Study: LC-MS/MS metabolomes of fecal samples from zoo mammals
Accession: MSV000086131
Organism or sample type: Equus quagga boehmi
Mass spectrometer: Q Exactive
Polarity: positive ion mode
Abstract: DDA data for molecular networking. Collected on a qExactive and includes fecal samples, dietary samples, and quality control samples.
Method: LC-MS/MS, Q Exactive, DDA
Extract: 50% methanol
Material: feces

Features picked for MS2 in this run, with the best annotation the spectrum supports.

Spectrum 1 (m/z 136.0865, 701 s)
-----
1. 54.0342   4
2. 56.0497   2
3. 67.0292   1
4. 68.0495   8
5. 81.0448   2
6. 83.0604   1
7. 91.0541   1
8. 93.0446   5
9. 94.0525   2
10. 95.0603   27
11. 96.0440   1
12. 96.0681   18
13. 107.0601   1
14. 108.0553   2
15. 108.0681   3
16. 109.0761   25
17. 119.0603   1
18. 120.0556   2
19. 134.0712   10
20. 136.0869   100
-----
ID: Ion formula C7H10N3+; adduct and structure open.
Fragment ions: m/z 136.0869 C7H10N3+ precursor; m/z 120.0556 C6H6N3+; m/z 109.0761 C6H9N2+; m/z 108.0553 C5H6N3+; m/z 95.0603 C5H7N2+; m/z 93.0446 C5H5N2+; m/z 81.0448 C4H5N2+; m/z 68.0495 C4H6N+; m/z 56.0497 C3H6N+; m/z 54.0342 C3H4N+

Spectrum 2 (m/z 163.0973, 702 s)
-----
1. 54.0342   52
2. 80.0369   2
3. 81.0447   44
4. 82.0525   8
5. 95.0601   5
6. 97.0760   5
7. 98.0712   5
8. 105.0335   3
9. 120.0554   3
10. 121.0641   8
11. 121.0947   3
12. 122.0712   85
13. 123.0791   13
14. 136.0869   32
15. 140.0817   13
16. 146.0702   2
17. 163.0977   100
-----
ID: Ion formula C8H11N4+; adduct and structure open.
Fragment ions: m/z 163.0977 C8H11N4+ precursor; m/z 136.0869 C7H10N3+; m/z 123.0791 C6H9N3+•; m/z 122.0712 C6H8N3+; m/z 98.0712 C4H8N3+; m/z 97.0760 C5H9N2+; m/z 95.0601 C5H7N2+; m/z 81.0447 C4H5N2+; m/z 54.0342 C3H4N+

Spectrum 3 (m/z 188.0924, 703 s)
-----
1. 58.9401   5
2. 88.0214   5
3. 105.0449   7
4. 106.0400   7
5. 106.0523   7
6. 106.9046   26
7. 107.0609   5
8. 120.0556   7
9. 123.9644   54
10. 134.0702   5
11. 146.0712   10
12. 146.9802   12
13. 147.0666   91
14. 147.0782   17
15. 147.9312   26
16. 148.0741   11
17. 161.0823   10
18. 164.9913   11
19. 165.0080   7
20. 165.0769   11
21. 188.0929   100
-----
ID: Ion formula C9H10N5+; adduct and structure open.
Fragment ions: m/z 188.0929 C9H10N5+ precursor; m/z 161.0823 C8H9N4+; m/z 148.0741 C7H8N4+•; m/z 147.0782 C8H9N3+•; m/z 147.0666 C7H7N4+; m/z 146.0712 C8H8N3+; m/z 120.0556 C6H6N3+; m/z 107.0609 C6H7N2+; m/z 106.0400 C5H4N3+; m/z 105.0449 C6H5N2+

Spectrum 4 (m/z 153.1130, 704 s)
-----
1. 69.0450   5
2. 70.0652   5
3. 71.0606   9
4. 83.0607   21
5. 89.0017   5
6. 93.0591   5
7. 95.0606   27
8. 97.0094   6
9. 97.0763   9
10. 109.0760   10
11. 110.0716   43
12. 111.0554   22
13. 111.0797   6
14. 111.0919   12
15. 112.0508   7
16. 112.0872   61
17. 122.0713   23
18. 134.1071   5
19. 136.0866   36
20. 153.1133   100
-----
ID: Ion formula C7H13N4+; adduct and structure open.
Fragment ions: m/z 153.1133 C7H13N4+ precursor; m/z 136.0866 C7H10N3+; m/z 122.0713 C6H8N3+; m/z 112.0872 C5H10N3+; m/z 111.0919 C6H11N2+; m/z 110.0716 C5H8N3+; m/z 109.0760 C6H9N2+; m/z 97.0763 C5H9N2+; m/z 95.0606 C5H7N2+; m/z 83.0607 C4H7N2+; m/z 71.0606 C3H7N2+; m/z 70.0652 C4H8N+; m/z 69.0450 C3H5N2+

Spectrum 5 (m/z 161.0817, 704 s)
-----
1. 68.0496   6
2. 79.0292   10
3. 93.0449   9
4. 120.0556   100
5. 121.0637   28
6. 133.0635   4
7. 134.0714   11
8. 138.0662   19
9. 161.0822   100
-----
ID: Ion formula C8H9N4+; adduct and structure open.
Fragment ions: m/z 161.0822 C8H9N4+ precursor; m/z 134.0714 C7H8N3+; m/z 121.0637 C6H7N3+•; m/z 120.0556 C6H6N3+; m/z 93.0449 C5H5N2+; m/z 79.0292 C4H3N2+; m/z 68.0496 C4H6N+

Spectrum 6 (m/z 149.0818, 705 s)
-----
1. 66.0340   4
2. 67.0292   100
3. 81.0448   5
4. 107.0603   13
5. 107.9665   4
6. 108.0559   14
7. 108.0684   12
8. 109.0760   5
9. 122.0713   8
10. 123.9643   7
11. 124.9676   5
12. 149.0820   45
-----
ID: Ion formula C7H9N4+; adduct and structure open.
Fragment ions: m/z 149.0820 C7H9N4+ precursor; m/z 122.0713 C6H8N3+; m/z 109.0760 C6H9N2+; m/z 108.0684 C6H8N2+•; m/z 108.0559 C5H6N3+; m/z 107.0603 C6H7N2+; m/z 81.0448 C4H5N2+; m/z 67.0292 C3H3N2+; m/z 66.0340 C4H4N+

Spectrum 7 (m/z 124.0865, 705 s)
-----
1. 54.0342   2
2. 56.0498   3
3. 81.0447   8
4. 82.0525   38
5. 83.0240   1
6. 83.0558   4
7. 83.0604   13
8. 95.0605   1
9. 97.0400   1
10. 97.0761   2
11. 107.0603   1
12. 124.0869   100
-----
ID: Ion formula C6H10N3+; adduct and structure open.
Fragment ions: m/z 124.0869 C6H10N3+ precursor; m/z 97.0761 C5H9N2+; m/z 83.0604 C4H7N2+; m/z 81.0447 C4H5N2+; m/z 56.0498 C3H6N+; m/z 54.0342 C3H4N+

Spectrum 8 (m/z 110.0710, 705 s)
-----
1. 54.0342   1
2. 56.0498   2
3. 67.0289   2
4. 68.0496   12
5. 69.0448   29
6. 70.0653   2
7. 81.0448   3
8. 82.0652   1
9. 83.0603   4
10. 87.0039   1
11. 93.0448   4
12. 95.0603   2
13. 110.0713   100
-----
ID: Ion formula C5H8N3+; adduct and structure open.
Fragment ions: m/z 110.0713 C5H8N3+ precursor; m/z 93.0448 C5H5N2+; m/z 83.0603 C4H7N2+; m/z 81.0448 C4H5N2+; m/z 70.0653 C4H8N+; m/z 69.0448 C3H5N2+; m/z 68.0496 C4H6N+; m/z 67.0289 C3H3N2+; m/z 56.0498 C3H6N+

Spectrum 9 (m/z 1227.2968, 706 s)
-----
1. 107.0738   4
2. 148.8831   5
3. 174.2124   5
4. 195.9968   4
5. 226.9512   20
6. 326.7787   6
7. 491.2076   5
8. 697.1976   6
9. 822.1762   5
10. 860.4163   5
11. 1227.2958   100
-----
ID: Unknown.

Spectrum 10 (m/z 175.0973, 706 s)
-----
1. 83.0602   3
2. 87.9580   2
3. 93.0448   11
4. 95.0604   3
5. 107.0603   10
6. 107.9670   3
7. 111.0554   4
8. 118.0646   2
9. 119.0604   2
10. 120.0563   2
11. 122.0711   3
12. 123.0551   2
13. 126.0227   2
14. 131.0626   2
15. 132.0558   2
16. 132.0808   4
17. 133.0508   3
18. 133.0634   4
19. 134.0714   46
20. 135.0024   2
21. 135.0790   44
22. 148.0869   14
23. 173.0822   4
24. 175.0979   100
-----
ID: Ion formula C9H11N4+; adduct and structure open.
Fragment ions: m/z 175.0979 C9H11N4+ precursor; m/z 148.0869 C8H10N3+; m/z 135.0790 C7H9N3+•; m/z 134.0714 C7H8N3+; m/z 133.0508 C6H5N4+; m/z 122.0711 C6H8N3+; m/z 120.0563 C6H6N3+; m/z 118.0646 C8H8N+; m/z 107.0603 C6H7N2+; m/z 95.0604 C5H7N2+; m/z 93.0448 C5H5N2+; m/z 83.0602 C4H7N2+

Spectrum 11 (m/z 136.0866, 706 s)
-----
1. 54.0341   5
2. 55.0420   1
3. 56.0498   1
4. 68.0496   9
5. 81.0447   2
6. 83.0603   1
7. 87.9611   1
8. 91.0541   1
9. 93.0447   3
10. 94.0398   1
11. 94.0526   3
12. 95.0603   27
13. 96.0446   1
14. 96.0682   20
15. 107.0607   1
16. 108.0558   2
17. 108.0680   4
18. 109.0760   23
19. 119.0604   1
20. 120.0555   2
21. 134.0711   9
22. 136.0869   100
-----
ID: Ion formula C7H10N3+; adduct and structure open.
Fragment ions: m/z 136.0869 C7H10N3+ precursor; m/z 120.0555 C6H6N3+; m/z 119.0604 C7H7N2+; m/z 109.0760 C6H9N2+; m/z 108.0680 C6H8N2+•; m/z 108.0558 C5H6N3+; m/z 95.0603 C5H7N2+; m/z 94.0526 C5H6N2+•; m/z 93.0447 C5H5N2+; m/z 83.0603 C4H7N2+; m/z 81.0447 C4H5N2+; m/z 68.0496 C4H6N+; m/z 54.0341 C3H4N+

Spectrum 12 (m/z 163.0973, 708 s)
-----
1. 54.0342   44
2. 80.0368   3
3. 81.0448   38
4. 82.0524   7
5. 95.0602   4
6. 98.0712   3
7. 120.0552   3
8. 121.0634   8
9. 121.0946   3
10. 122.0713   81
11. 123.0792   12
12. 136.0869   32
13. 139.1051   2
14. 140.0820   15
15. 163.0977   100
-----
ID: Ion formula C8H11N4+; adduct and structure open.
Fragment ions: m/z 163.0977 C8H11N4+ precursor; m/z 136.0869 C7H10N3+; m/z 123.0792 C6H9N3+•; m/z 122.0713 C6H8N3+; m/z 95.0602 C5H7N2+; m/z 81.0448 C4H5N2+; m/z 54.0342 C3H4N+

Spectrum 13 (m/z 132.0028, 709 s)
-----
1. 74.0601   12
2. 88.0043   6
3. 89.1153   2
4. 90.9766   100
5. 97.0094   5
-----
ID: No annotation.

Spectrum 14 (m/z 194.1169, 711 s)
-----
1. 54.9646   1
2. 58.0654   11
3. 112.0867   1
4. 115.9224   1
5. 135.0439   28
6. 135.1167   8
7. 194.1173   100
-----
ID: Ion formula C11H16NO2+; adduct and structure open.
Fragment ions: m/z 194.1173 C11H16NO2+ precursor; m/z 135.1167 C10H15+; m/z 135.0439 C8H7O2+; m/z 58.0654 C3H8N+
Possible structures for C11H16NO2 [M]+ (probability): (4-carboxyphenyl)methyl-trimethylazanium, C[N+](C)(C)Cc1ccc(C(=O)O)cc1 (0.30); something else (0.70)

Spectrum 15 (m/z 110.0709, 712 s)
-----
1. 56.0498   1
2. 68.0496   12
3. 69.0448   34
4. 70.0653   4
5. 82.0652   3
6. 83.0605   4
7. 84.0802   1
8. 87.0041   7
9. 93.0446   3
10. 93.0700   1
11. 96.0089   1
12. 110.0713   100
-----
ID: Ion formula C5H8N3+; adduct and structure open.
Fragment ions: m/z 110.0713 C5H8N3+ precursor; m/z 93.0446 C5H5N2+; m/z 83.0605 C4H7N2+; m/z 70.0653 C4H8N+; m/z 69.0448 C3H5N2+; m/z 68.0496 C4H6N+
